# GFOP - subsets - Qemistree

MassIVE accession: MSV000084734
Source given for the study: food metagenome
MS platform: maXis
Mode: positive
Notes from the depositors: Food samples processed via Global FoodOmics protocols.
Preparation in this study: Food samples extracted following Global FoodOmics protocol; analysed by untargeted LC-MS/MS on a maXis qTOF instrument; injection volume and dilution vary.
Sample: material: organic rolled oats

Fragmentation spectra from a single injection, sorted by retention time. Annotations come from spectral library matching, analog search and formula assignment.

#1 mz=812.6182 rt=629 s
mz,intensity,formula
812.6156,139,C46H87NO8P+ precursor
810.6010,87,
809.5786,55,
627.5338,54,C41H71O4+
504.3454,92,C26H51NO6P+
502.3296,63,C26H49NO6P+
185.0751,53,
184.0725,999,C5H15NO4P+
146.9800,102,
Annotation: C46H87NO8P+; most likely C46H86NO8P as [M+H]+. No structure assigned.

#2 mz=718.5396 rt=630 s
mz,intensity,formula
579.5259,85,
578.5224,477,
577.5195,999,C37H69O4+
576.5107,41,C33H71NO4P+
575.5031,141,C37H67O4+
574.4899,50,
308.2961,42,
265.2542,59,
239.2361,56,C16H31O+
Annotation: Lipid: PE 34:1 (C39H76NO8P, [M+H]+).

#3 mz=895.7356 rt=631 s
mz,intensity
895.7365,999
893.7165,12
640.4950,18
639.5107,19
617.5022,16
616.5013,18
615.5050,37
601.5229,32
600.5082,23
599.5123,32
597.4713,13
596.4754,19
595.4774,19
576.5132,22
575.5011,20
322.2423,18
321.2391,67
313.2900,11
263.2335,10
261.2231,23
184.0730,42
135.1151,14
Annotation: No confident match or formula.

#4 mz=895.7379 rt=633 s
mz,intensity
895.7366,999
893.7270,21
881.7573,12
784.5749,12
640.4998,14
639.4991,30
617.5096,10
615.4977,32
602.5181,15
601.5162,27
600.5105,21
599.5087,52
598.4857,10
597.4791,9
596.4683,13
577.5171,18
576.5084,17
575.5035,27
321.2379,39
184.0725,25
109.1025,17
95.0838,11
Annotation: Unknown.

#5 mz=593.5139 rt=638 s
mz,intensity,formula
576.5064,105,
575.5028,249,C37H67O4+
338.2774,196,
337.2736,809,C21H37O3+
314.2763,209,
313.2734,999,C19H37O3+
263.2365,113,C18H31O+
257.2457,53,C16H33O2+
245.2257,82,C18H29+
239.2362,67,C16H31O+
123.1160,66,C9H15+
109.1008,54,C8H13+
95.0852,51,C7H11+
Annotation: C37H69O5+; most likely C37H68O5 as [M+H]+. No structure assigned.

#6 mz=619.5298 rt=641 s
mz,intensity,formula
619.5297,337,C39H71O5+ precursor
602.5231,259,
601.5197,577,C39H69O4+
558.0150,273,
545.4890,127,C36H65O3+
540.0057,686,
527.4813,132,C36H63O2+
477.9891,281,
475.9944,166,
455.9853,132,
415.9708,100,
413.9734,89,
393.9699,139,
340.2925,235,
339.2892,999,C21H39O3+
338.2763,192,
337.2731,926,C21H37O3+
263.2360,160,C18H31O+
123.1164,110,C9H15+
121.1013,103,C9H13+
109.1002,143,C8H13+
95.0853,142,C7H11+
Annotation: C39H71O5+; most likely C39H70O5 as [M+H]+. No structure assigned. Likely class: Glycerolipids.

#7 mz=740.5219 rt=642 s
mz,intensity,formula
604.5378,189,
603.5353,820,C39H71O4+
601.5131,123,
600.5070,469,
599.5039,999,C39H67O4+
337.2738,57,C21H37O3+
308.2946,46,C20H38NO+
306.2783,60,C20H36NO+
265.2535,86,C18H33O+
263.2369,97,C18H31O+
95.0860,41,C7H11+
Annotation: Lipid: PE 36:4 (C41H74NO8P, [M+H]+).

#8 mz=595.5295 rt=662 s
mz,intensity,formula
578.5218,131,
577.5204,281,C37H69O4+
340.2924,222,
339.2883,919,C21H39O3+
314.2759,203,
313.2733,999,C19H37O3+
265.2511,132,C18H33O+
257.2438,56,
247.2421,43,C18H31+
239.2367,77,C16H31O+
135.1171,57,C10H15+
109.1001,47,C8H13+
95.0863,44,C7H11+
Annotation: Tentative composition C37H71O5+.

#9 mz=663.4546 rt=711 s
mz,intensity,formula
663.4562,180,C42H64O4P+ precursor
608.3971,181,
607.3920,436,C38H56O4P+
552.3293,238,
551.3288,725,C34H48O4P+
497.2734,60,
496.2711,282,
495.2658,999,C30H40O4P+
440.2073,49,
439.2038,282,C26H32O4P+
383.1380,80,C22H24O4P+
Annotation: [M+H]+ of Tris(2,4-di-tert-butylphenyl)phosphate (C42H63O4P); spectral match. CC(C)(C)c1ccc(OP(=O)(Oc2ccc(C(C)(C)C)cc2C(C)(C)C)Oc2ccc(C(C)(C)C)cc2C(C)(C)C)c(C(C)(C)C)c1

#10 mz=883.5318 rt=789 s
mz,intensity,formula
883.5303,330,C45H81NaO13P+ precursor
880.4999,42,
623.5020,54,
602.5214,70,
601.5187,144,
286.9901,55,
284.0217,67,
283.0186,999,C6H13NaO9P+
Annotation: C45H81NaO13P+; most likely C45H81O13P as [M+Na]+. No structure assigned.
